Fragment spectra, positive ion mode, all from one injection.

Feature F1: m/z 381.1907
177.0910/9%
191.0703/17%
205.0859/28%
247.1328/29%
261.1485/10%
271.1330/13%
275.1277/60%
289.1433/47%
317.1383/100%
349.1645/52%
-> C20H29O7+; most likely C20H28O7 as [M+H]+. No structure assigned. Confidence 0.94. Observed at 533 s.
Fragment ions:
  177.0910 C11H13O2+
  191.0703 C11H11O3+
  205.0859 C12H13O3+
  247.1328 C15H19O3+
  261.1485 C16H21O3+
  271.1330 C17H19O3+
  275.1277 C16H19O4+
  289.1433 C17H21O4+ loss of C3H8O3
  317.1383 C18H21O5+ loss of C2H8O2
  349.1645 C19H25O6+ loss of CH4O

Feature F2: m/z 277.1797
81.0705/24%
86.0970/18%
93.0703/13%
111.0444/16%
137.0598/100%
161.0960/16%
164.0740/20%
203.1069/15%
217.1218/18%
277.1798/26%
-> The ion is best explained as C17H25O3+. Observed at 534 s.
Fragment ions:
  81.0705 C6H9+
  93.0703 C7H9+
  111.0444 C6H7O2+
  137.0598 C8H9O2+
  161.0960 C11H13O+
  203.1069 C13H15O2+ loss of C4H10O
  217.1218 C14H17O2+ loss of C3H8O
  277.1798 precursor

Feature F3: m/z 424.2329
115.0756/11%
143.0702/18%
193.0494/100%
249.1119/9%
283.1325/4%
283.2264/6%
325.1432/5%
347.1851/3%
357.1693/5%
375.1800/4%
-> C22H34NO7+; most likely C22H30O7 as [M+NH4]+. No structure assigned. Confidence 0.93. Observed at 537 s.
Fragment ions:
  115.0756 C6H11O2+
  143.0702 C7H11O3+
  193.0494 C10H9O4+
  249.1119 C14H17O4+
  283.2264 C17H31O3+
  325.1432 C20H21O4+ loss of C2H13NO3
  357.1693 C21H25O5+ loss of CH9NO2
  375.1800 C21H27O6+ loss of CH7NO

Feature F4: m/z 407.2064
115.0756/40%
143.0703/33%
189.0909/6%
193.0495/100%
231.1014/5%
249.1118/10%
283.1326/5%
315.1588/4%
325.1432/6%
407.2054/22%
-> C22H31O7+; most likely C22H30O7 as [M+H]+. No structure assigned. Confidence 0.91. Observed at 538 s.
Fragment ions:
  115.0756 C6H11O2+
  143.0703 C7H11O3+
  189.0909 C12H13O2+
  193.0495 C10H9O4+
  231.1014 C14H15O3+
  249.1118 C14H17O4+
  315.1588 C19H23O4+ loss of C3H8O3
  325.1432 C20H21O4+ loss of C2H10O3
  407.2054 precursor

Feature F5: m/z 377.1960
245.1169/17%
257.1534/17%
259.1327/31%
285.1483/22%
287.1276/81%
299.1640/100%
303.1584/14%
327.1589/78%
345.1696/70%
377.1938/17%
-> The ion is C21H29O6+. Confidence 1.00. Observed at 538 s.
Fragment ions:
  245.1169 C15H17O3+
  257.1534 C17H21O2+
  259.1327 C16H19O3+
  285.1483 C18H21O3+ loss of C3H8O3
  287.1276 C17H19O4+ loss of C4H10O2
  299.1640 C19H23O3+ loss of C2H6O3
  327.1589 C20H23O4+ loss of CH6O2
  345.1696 C20H25O5+ loss of CH4O
  377.1938 precursor

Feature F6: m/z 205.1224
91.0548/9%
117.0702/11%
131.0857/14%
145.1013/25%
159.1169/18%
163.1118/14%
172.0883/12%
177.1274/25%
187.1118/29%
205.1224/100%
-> The ion is C13H17O2+. Confidence 1.00. Observed at 541 s.
Fragment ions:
  91.0548 C7H7+
  117.0702 C9H9+ loss of C4H8O2
  131.0857 C10H11+ loss of C3H6O2
  145.1013 C11H13+ loss of C2H4O2
  159.1169 C12H15+ loss of CH2O2
  163.1118 C11H15O+ loss of C2H2O
  172.0883 C12H12O+•
  177.1274 C12H17O+ loss of CO
  187.1118 C13H15O+ loss of H2O
  205.1224 precursor

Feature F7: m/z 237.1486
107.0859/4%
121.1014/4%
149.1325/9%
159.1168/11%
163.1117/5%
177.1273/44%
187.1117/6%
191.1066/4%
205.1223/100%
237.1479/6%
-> The ion is C14H21O3+. Confidence 1.00. Observed at 541 s.
Fragment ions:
  121.1014 C9H13+
  149.1325 C11H17+ loss of C3H4O3
  159.1168 C12H15+ loss of C2H6O3
  163.1117 C11H15O+ loss of C3H6O2
  177.1273 C12H17O+ loss of C2H4O2
  187.1117 C13H15O+ loss of CH6O2
  205.1223 C13H17O2+ loss of CH4O
  237.1479 precursor

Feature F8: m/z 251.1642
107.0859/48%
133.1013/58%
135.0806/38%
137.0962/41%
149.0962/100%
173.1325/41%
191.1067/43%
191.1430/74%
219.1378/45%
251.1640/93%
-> Ion C15H23O3+; neutral C15H22O3, RDBE 5; structure open. Observed at 542 s.
Fragment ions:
  107.0859 C8H11+
  133.1013 C10H13+
  135.0806 C9H11O+
  137.0962 C9H13O+
  149.0962 C10H13O+
  173.1325 C13H17+ loss of C2H6O3
  191.1067 C12H15O2+ loss of C3H8O
  191.1430 C13H19O+ loss of C2H4O2
  219.1378 C14H19O2+ loss of CH4O
  251.1640 precursor

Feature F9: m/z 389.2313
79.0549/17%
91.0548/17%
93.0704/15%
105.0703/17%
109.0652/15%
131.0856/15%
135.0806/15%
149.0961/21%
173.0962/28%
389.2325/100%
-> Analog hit: Hydrocortisone | CC12CCC(=O)C=C1CCC1C2C(O)CC2(C)C1CCC2(O)C(=O)CO | [M+H]+ | delta +26.0157 | +C2H2. Ion C23H33O5+, neutral C23H32O5. Treat the relationship as a lead only. Observed at 542 s.
Fragment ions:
  79.0549 C6H7+
  91.0548 C7H7+
  93.0704 C7H9+
  105.0703 C8H9+
  109.0652 C7H9O+
  131.0856 C10H11+
  135.0806 C9H11O+
  149.0961 C10H13O+
  173.0962 C12H13O+
  389.2325 precursor

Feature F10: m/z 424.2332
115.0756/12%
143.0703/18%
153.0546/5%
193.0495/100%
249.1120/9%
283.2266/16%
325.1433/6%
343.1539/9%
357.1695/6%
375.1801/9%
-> C22H34NO7+; most likely C22H30O7 as [M+NH4]+. No structure assigned. Confidence 0.92. Observed at 543 s.
Fragment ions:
  115.0756 C6H11O2+
  143.0703 C7H11O3+
  153.0546 C8H9O3+
  193.0495 C10H9O4+
  249.1120 C14H17O4+
  283.2266 C17H31O3+
  325.1433 C20H21O4+ loss of C2H13NO3
  343.1539 C20H23O5+ loss of C2H11NO2
  357.1695 C21H25O5+ loss of CH9NO2
  375.1801 C21H27O6+ loss of CH7NO

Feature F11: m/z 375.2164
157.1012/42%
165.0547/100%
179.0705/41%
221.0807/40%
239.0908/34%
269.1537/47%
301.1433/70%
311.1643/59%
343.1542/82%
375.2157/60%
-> The ion is C22H31O5+. Confidence 1.00. Observed at 543 s.
Fragment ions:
  157.1012 C12H13+
  165.0547 C9H9O3+
  179.0705 C10H11O3+
  221.0807 C12H13O4+
  269.1537 C18H21O2+
  301.1433 C18H21O4+ loss of C4H10O
  311.1643 C20H23O3+ loss of C2H8O2
  375.2157 precursor

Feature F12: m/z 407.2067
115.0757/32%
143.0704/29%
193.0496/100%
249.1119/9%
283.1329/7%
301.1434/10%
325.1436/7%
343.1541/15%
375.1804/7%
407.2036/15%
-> C22H31O7+; most likely C22H30O7 as [M+H]+. No structure assigned. Confidence 0.91. Observed at 544 s.
Fragment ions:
  115.0757 C6H11O2+
  143.0704 C7H11O3+
  193.0496 C10H9O4+
  249.1119 C14H17O4+
  301.1434 C18H21O4+
  325.1436 C20H21O4+ loss of C2H10O3
  343.1541 C20H23O5+ loss of C2H8O2
  375.1804 C21H27O6+ loss of CH4O
  407.2036 precursor

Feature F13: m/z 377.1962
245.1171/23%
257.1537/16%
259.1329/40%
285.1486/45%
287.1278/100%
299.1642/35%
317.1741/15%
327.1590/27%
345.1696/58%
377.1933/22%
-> The ion is C21H29O6+. Confidence 1.00. Observed at 544 s.
Fragment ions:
  245.1171 C15H17O3+
  257.1537 C17H21O2+
  259.1329 C16H19O3+
  285.1486 C18H21O3+ loss of C3H8O3
  287.1278 C17H19O4+ loss of C4H10O2
  299.1642 C19H23O3+ loss of C2H6O3
  327.1590 C20H23O4+ loss of CH6O2
  345.1696 C20H25O5+ loss of CH4O
  377.1933 precursor

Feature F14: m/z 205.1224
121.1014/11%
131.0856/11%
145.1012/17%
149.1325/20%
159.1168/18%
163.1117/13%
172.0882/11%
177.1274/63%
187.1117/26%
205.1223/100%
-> The ion is C13H17O2+. Confidence 0.99. Observed at 546 s.
Fragment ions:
  121.1014 C9H13+ loss of C4H4O2
  131.0856 C10H11+ loss of C3H6O2
  145.1012 C11H13+ loss of C2H4O2
  149.1325 C11H17+ loss of C2O2
  159.1168 C12H15+ loss of CH2O2
  163.1117 C11H15O+ loss of C2H2O
  172.0882 C12H12O+•
  177.1274 C12H17O+ loss of CO
  187.1117 C13H15O+ loss of H2O
  205.1223 precursor

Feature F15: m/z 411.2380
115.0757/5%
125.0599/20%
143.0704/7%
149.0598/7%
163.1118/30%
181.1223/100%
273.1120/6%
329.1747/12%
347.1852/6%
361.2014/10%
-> C22H35O7+; most likely C22H34O7 as [M+H]+. No structure assigned. Confidence 0.91. Observed at 547 s.
Fragment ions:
  115.0757 C6H11O2+
  125.0599 C7H9O2+
  143.0704 C7H11O3+
  149.0598 C9H9O2+
  163.1118 C11H15O+
  181.1223 C11H17O2+
  329.1747 C20H25O4+ loss of C2H10O3
  347.1852 C20H27O5+ loss of C2H8O2
  361.2014 C21H29O5+ loss of CH6O2

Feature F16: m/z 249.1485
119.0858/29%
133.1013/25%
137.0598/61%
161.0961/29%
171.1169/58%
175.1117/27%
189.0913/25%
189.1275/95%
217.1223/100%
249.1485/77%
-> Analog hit: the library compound | CC1C(=O)OC2C1CCC1(C)C(=O)C(=O)C(O)C(C)C21 | [M+H]+ | delta -31.9898 | -O2. So [M+H]+ of C15H20O3. Treat the relationship as a lead only. Observed at 547 s.
Fragment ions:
  119.0858 C9H11+
  133.1013 C10H13+
  161.0961 C11H13O+ loss of C4H8O2
  171.1169 C13H15+ loss of C2H6O3
  175.1117 C12H15O+ loss of C3H6O2
  189.0913 C12H13O2+ loss of C3H8O
  189.1275 C13H17O+ loss of C2H4O2
  217.1223 C14H17O2+ loss of CH4O
  249.1485 precursor

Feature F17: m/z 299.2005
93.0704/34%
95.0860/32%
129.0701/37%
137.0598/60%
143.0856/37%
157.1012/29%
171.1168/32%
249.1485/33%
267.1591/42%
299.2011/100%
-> The ion is C20H27O2+. Confidence 1.00. Observed at 547 s.
Fragment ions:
  93.0704 C7H9+
  95.0860 C7H11+
  129.0701 C10H9+
  137.0598 C8H9O2+
  143.0856 C11H11+
  157.1012 C12H13+
  171.1168 C13H15+
  299.2011 precursor

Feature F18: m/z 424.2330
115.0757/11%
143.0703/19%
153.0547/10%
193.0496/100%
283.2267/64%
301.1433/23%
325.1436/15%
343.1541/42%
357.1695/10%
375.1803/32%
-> C22H34NO7+; most likely C22H30O7 as [M+NH4]+. No structure assigned. Confidence 0.89. Observed at 549 s.
Fragment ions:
  115.0757 C6H11O2+
  143.0703 C7H11O3+
  153.0547 C8H9O3+
  193.0496 C10H9O4+
  283.2267 C17H31O3+
  325.1436 C20H21O4+ loss of C2H13NO3
  343.1541 C20H23O5+ loss of C2H11NO2
  357.1695 C21H25O5+ loss of CH9NO2
  375.1803 C21H27O6+ loss of CH7NO

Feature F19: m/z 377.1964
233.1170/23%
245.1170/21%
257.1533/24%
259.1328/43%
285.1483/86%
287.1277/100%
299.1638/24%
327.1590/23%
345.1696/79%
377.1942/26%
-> The ion is C21H29O6+. Confidence 1.00. Observed at 550 s.
Fragment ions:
  233.1170 C14H17O3+
  245.1170 C15H17O3+
  257.1533 C17H21O2+
  259.1328 C16H19O3+
  285.1483 C18H21O3+ loss of C3H8O3
  287.1277 C17H19O4+ loss of C4H10O2
  327.1590 C20H23O4+ loss of CH6O2
  345.1696 C20H25O5+ loss of CH4O
  377.1942 precursor

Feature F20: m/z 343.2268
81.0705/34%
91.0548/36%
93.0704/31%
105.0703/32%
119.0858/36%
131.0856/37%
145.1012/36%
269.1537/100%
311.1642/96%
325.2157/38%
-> The ion is C22H31O3+. Confidence 1.00. Observed at 551 s.
Fragment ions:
  81.0705 C6H9+
  91.0548 C7H7+
  93.0704 C7H9+
  105.0703 C8H9+
  119.0858 C9H11+
  131.0856 C10H11+
  145.1012 C11H13+
  269.1537 C18H21O2+ loss of C4H10O

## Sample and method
Species named by the depositors: Lingulodinium
Mass spectrometer: Q Exactive
Method: positive mode
Material: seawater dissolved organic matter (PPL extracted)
Setting: coastal pier, red tide bloom
Study: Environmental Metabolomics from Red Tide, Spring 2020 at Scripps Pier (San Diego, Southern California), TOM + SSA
